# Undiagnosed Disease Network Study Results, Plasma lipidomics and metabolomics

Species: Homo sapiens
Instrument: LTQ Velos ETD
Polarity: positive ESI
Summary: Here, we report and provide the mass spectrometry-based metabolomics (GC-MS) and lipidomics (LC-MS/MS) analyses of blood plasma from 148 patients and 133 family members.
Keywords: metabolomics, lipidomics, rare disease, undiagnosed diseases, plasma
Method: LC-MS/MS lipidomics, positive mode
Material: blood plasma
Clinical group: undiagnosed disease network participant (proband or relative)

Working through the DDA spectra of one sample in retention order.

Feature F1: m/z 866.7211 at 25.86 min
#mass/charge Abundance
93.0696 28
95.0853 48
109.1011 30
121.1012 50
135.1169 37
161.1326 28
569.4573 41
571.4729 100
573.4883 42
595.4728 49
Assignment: triacylglycerol; TG 52:7; C55H92O6; [M+NH4]+. Only the total of carbons and double bonds is known.
Assigned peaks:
  595.4728 = C39H63O4+
  573.4883 = C37H65O4+
  571.4729 = C37H63O4+
  569.4573 = C37H61O4+
  161.1326 = C12H17+
  135.1169 = C10H15+
  121.1012 = C9H13+
  109.1011 = C8H13+
  95.0853 = C7H11+
  93.0696 = C7H9+

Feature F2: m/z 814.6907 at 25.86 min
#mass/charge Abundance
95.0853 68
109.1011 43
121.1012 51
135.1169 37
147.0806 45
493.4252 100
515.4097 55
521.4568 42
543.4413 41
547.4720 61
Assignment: [M+NH4]+ of TG 48:5, C51H88O6 (rule-based lipid annotation). Sum composition; the individual chains are not resolved.
Assigned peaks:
  547.4720 = C35H63O4+
  543.4413 = C35H59O4+
  521.4568 = C33H61O4+
  515.4097 = C33H55O4+
  493.4252 = C31H57O4+
  147.0806 = C10H11O+
  135.1169 = C10H15+
  121.1012 = C9H13+
  109.1011 = C8H13+
  95.0853 = C7H11+

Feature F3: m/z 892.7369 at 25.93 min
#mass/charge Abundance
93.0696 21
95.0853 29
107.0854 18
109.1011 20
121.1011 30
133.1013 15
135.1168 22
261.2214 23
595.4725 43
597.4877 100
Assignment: Lipid: TG 54:8 (C57H94O6, [M+NH4]+).
Assigned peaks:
  597.4877 = C39H65O4+
  595.4725 = C39H63O4+
  261.2214 = C18H29O+
  135.1168 = C10H15+
  133.1013 = C10H13+
  121.1011 = C9H13+
  109.1011 = C8H13+
  107.0854 = C8H11+
  95.0853 = C7H11+
  93.0696 = C7H9+

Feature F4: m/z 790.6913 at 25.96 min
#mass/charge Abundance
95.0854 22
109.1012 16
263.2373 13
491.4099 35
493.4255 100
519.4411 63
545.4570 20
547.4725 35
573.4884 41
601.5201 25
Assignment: triacylglycerol; TG 46:3; C49H88O6; [M+NH4]+.
Assigned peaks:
  601.5201 = C39H69O4+
  573.4884 = C37H65O4+
  547.4725 = C35H63O4+
  545.4570 = C35H61O4+
  519.4411 = C33H59O4+
  493.4255 = C31H57O4+
  491.4099 = C31H55O4+
  263.2373 = C18H31O+
  109.1012 = C8H13+
  95.0854 = C7H11+

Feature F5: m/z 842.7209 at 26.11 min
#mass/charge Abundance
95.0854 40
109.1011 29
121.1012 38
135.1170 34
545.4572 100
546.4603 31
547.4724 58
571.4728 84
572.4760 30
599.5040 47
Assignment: triacylglycerol; TG 50:5; C53H92O6; [M+NH4]+. Sum composition; the individual chains are not resolved.
Assigned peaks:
  599.5040 = C39H67O4+
  571.4728 = C37H63O4+
  547.4724 = C35H63O4+
  545.4572 = C35H61O4+
  135.1170 = C10H15+
  121.1012 = C9H13+
  109.1011 = C8H13+
  95.0854 = C7H11+

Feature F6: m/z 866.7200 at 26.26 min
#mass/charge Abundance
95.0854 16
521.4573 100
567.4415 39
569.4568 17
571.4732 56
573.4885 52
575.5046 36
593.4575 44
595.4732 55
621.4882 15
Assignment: Lipid: TG 52:7 (C55H92O6, [M+NH4]+). Sum composition; the individual chains are not resolved.
Assigned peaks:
  621.4882 = C41H65O4+
  595.4732 = C39H63O4+
  593.4575 = C39H61O4+
  575.5046 = C37H67O4+
  573.4885 = C37H65O4+
  571.4732 = C37H63O4+
  569.4568 = C37H61O4+
  567.4415 = C37H59O4+
  521.4573 = C33H61O4+
  95.0854 = C7H11+

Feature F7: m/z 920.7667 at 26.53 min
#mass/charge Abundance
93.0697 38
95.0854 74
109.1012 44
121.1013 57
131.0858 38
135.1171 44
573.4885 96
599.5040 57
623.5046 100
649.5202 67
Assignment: Level 3: TG 56:8 | C59H98O6 | [M+NH4]+. Sum composition; the individual chains are not resolved.
Assigned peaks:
  649.5202 = C43H69O4+
  623.5046 = C41H67O4+
  599.5040 = C39H67O4+
  573.4885 = C37H65O4+
  135.1171 = C10H15+
  131.0858 = C10H11+
  121.1013 = C9H13+
  109.1012 = C8H13+
  95.0854 = C7H11+
  93.0697 = C7H9+

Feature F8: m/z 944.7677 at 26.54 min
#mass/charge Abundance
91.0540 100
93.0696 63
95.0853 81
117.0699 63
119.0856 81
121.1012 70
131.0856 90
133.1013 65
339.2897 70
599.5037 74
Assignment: [M+NH4]+ of TG 58:10, C61H98O6 (rule-based lipid annotation).
Assigned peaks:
  599.5037 = C39H67O4+
  339.2897 = C21H39O3+
  133.1013 = C10H13+
  131.0856 = C10H11+
  121.1012 = C9H13+
  119.0856 = C9H11+
  117.0699 = C9H9+
  95.0853 = C7H11+
  93.0696 = C7H9+
  91.0540 = C7H7+

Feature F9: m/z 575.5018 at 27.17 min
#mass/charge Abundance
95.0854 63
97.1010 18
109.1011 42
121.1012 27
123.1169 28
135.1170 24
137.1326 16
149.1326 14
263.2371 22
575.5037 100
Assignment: Composition C37H67O4+; not identified further. Likely class: Glycerolipids.
Assigned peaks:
  575.5037 = C37H67O4+ precursor
  263.2371 = C18H31O+
  149.1326 = C11H17+
  137.1326 = C10H17+
  135.1170 = C10H15+
  123.1169 = C9H15+
  121.1012 = C9H13+
  109.1011 = C8H13+
  97.1010 = C7H13+
  95.0854 = C7H11+

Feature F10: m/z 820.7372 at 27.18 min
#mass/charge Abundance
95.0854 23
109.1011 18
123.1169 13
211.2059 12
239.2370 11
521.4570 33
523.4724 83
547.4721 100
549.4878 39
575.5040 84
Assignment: Lipid: TG 48:2 (C51H94O6, [M+NH4]+). Only the total of carbons and double bonds is known.
Assigned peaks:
  575.5040 = C37H67O4+
  549.4878 = C35H65O4+
  547.4721 = C35H63O4+
  523.4724 = C33H63O4+
  521.4570 = C33H61O4+
  239.2370 = C16H31O+
  211.2059 = C14H27O+
  123.1169 = C9H15+
  109.1011 = C8H13+
  95.0854 = C7H11+

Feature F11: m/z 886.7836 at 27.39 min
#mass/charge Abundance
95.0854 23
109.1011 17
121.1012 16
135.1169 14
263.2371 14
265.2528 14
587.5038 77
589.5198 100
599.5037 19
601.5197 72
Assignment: triacylglycerol; TG 53:4; C56H100O6; [M+NH4]+. Sum composition; the individual chains are not resolved.
Assigned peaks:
  601.5197 = C39H69O4+
  599.5037 = C39H67O4+
  589.5198 = C38H69O4+
  587.5038 = C38H67O4+
  265.2528 = C18H33O+
  263.2371 = C18H31O+
  135.1169 = C10H15+
  121.1012 = C9H13+
  109.1011 = C8H13+
  95.0854 = C7H11+

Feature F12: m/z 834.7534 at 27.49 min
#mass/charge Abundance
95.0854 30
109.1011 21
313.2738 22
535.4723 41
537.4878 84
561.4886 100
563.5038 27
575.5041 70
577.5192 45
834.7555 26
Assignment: Level 3: TG 49:2 | C52H96O6 | [M+NH4]+. Sum composition; the individual chains are not resolved.
Assigned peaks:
  834.7555 = C52H100NO6+ precursor
  577.5192 = C37H69O4+
  575.5041 = C37H67O4+
  563.5038 = C36H67O4+
  561.4886 = C36H65O4+
  537.4878 = C34H65O4+
  535.4723 = C34H63O4+
  313.2738 = C19H37O3+
  109.1011 = C8H13+
  95.0854 = C7H11+

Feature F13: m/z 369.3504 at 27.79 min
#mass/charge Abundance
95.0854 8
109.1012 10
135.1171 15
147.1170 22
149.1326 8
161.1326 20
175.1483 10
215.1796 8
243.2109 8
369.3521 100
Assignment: Composition C27H45+; not identified further.
Assigned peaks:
  369.3521 = C27H45+ precursor
  243.2109 = C18H27+
  215.1796 = C16H23+
  175.1483 = C13H19+
  161.1326 = C12H17+
  149.1326 = C11H17+
  147.1170 = C11H15+
  135.1171 = C10H15+
  109.1012 = C8H13+
  95.0854 = C7H11+

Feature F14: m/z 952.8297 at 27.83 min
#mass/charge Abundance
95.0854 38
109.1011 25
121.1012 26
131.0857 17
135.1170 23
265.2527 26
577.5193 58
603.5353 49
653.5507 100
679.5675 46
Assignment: Level 3: TG 58:6 | C61H106O6 | [M+NH4]+. Sum composition; the individual chains are not resolved.
Assigned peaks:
  679.5675 = C45H75O4+
  653.5507 = C43H73O4+
  603.5353 = C39H71O4+
  577.5193 = C37H69O4+
  265.2527 = C18H33O+
  135.1170 = C10H15+
  131.0857 = C10H11+
  121.1012 = C9H13+
  109.1011 = C8H13+
  95.0854 = C7H11+

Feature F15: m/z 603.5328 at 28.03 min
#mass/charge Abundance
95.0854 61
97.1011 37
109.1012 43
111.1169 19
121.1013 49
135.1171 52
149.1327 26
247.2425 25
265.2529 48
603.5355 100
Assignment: Composition C39H71O4+; not identified further.
Assigned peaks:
  603.5355 = C39H71O4+ precursor
  265.2529 = C18H33O+
  247.2425 = C18H31+
  149.1327 = C11H17+
  135.1171 = C10H15+
  121.1013 = C9H13+
  111.1169 = C8H15+
  109.1012 = C8H13+
  97.1011 = C7H13+
  95.0854 = C7H11+

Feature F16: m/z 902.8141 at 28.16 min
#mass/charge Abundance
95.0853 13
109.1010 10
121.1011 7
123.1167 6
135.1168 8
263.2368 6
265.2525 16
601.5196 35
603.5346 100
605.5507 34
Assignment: Level 3: TG 54:3 | C57H104O6 | [M+NH4]+. Sum composition; the individual chains are not resolved.
Assigned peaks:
  605.5507 = C39H73O4+
  603.5346 = C39H71O4+
  601.5196 = C39H69O4+
  265.2525 = C18H33O+
  263.2368 = C18H31O+
  135.1168 = C10H15+
  123.1167 = C9H15+
  121.1011 = C9H13+
  109.1010 = C8H13+
  95.0853 = C7H11+

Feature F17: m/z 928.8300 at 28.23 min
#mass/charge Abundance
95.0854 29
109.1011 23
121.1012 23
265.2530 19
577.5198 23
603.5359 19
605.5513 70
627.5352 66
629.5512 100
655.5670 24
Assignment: Level 3: TG 56:4 | C59H106O6 | [M+NH4]+. Sum composition; the individual chains are not resolved.
Assigned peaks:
  655.5670 = C43H75O4+
  629.5512 = C41H73O4+
  627.5352 = C41H71O4+
  605.5513 = C39H73O4+
  603.5359 = C39H71O4+
  577.5198 = C37H69O4+
  265.2530 = C18H33O+
  121.1012 = C9H13+
  109.1011 = C8H13+
  95.0854 = C7H11+

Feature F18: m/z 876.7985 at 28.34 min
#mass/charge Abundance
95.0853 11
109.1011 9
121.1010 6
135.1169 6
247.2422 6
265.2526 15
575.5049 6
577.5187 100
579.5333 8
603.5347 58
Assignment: Level 3: TG 52:2 | C55H102O6 | [M+NH4]+.
Assigned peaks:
  603.5347 = C39H71O4+
  579.5333 = C37H71O4+
  577.5187 = C37H69O4+
  575.5049 = C37H67O4+
  265.2526 = C18H33O+
  247.2422 = C18H31+
  135.1169 = C10H15+
  121.1010 = C9H13+
  109.1011 = C8H13+
  95.0853 = C7H11+

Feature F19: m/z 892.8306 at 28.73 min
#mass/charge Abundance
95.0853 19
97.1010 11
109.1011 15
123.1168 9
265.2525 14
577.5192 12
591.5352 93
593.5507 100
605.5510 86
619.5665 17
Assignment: Level 3: TG 53:1 | C56H106O6 | [M+NH4]+.
Assigned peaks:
  619.5665 = C40H75O4+
  605.5510 = C39H73O4+
  593.5507 = C38H73O4+
  591.5352 = C38H71O4+
  577.5192 = C37H69O4+
  265.2525 = C18H33O+
  123.1168 = C9H15+
  109.1011 = C8H13+
  97.1010 = C7H13+
  95.0853 = C7H11+

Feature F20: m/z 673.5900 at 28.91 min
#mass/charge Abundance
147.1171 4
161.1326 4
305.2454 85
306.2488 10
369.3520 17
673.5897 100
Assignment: Ion C45H78NaO2+, likely [M+Na]+ of C45H78O2; structure open.
Assigned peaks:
  673.5897 = C45H78NaO2+ precursor
  369.3520 = C27H45+
  305.2454 = C18H34NaO2+
  161.1326 = C12H17+
  147.1171 = C11H15+

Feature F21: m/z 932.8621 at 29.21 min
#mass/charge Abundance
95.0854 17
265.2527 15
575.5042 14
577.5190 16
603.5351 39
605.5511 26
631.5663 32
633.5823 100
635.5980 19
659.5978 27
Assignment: Lipid: TG 56:2 (C59H110O6, [M+NH4]+). Only the total of carbons and double bonds is known.
Assigned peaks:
  659.5978 = C43H79O4+
  635.5980 = C41H79O4+
  633.5823 = C41H77O4+
  631.5663 = C41H75O4+
  605.5511 = C39H73O4+
  603.5351 = C39H71O4+
  577.5190 = C37H69O4+
  575.5042 = C37H67O4+
  265.2527 = C18H33O+
  95.0854 = C7H11+

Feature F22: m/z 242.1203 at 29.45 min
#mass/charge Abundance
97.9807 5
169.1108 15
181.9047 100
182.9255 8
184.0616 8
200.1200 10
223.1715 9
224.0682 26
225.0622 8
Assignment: Not annotated.

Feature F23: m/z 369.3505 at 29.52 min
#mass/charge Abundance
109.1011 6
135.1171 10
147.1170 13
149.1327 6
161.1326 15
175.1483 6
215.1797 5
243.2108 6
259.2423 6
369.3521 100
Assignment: Composition C27H45+; not identified further. Likely class: Steroids and steroid derivatives.
Assigned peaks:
  369.3521 = C27H45+ precursor
  259.2423 = C19H31+
  243.2108 = C18H27+
  215.1797 = C16H23+
  175.1483 = C13H19+
  161.1326 = C12H17+
  149.1327 = C11H17+
  147.1170 = C11H15+
  135.1171 = C10H15+
  109.1011 = C8H13+

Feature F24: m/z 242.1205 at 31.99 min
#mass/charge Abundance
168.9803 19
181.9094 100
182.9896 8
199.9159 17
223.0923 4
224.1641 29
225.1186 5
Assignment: No confident match or formula.

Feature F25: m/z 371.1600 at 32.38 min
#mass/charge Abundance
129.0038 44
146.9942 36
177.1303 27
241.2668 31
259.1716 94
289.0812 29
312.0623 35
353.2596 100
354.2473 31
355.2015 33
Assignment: No annotation.

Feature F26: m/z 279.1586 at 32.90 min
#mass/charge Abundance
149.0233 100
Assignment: Ion C16H23O4+, likely [M+H]+ of C16H22O4; structure open.
Possible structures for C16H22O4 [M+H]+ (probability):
  Dibutyl phthalate, CCCCOC(=O)c1ccccc1C(=O)OCCCC: 0.29
  Octyl hydrogen phthalate, CCCCCCCCOC(=O)c1ccccc1C(=O)O: 0.07
  Diisobutyl phthalate, CC(C)COC(=O)c1ccccc1C(=O)OCC(C)C: 0.07
  something else: 0.57
Assigned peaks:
  149.0233 = C8H5O3+

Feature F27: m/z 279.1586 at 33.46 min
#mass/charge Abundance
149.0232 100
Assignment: Ion C16H23O4+, likely [M+H]+ of C16H22O4; structure open.
Possible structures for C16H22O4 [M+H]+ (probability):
  Dibutyl phthalate, CCCCOC(=O)c1ccccc1C(=O)OCCCC: 0.29
  Octyl hydrogen phthalate, CCCCCCCCOC(=O)c1ccccc1C(=O)O: 0.06
  Diisobutyl phthalate, CC(C)COC(=O)c1ccccc1C(=O)OCC(C)C: 0.06
  something else: 0.59
Assigned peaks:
  149.0232 = C8H5O3+
